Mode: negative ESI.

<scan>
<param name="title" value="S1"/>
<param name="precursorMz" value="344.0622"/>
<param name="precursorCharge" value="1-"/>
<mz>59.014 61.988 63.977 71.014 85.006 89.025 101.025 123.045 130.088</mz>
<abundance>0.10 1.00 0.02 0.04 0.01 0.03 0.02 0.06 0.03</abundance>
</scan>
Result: Level 4: C13H14NO10-. CE 27.5.
Peak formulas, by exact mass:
123.045 C7H7O2-
59.014 C2H3O2-

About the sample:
Organism listed for the study: Arundina graminifolia
MS platform: Q Exactive
Study: Reference metabolome of Arundina graminifolia, several tissues, redundant spectra removed
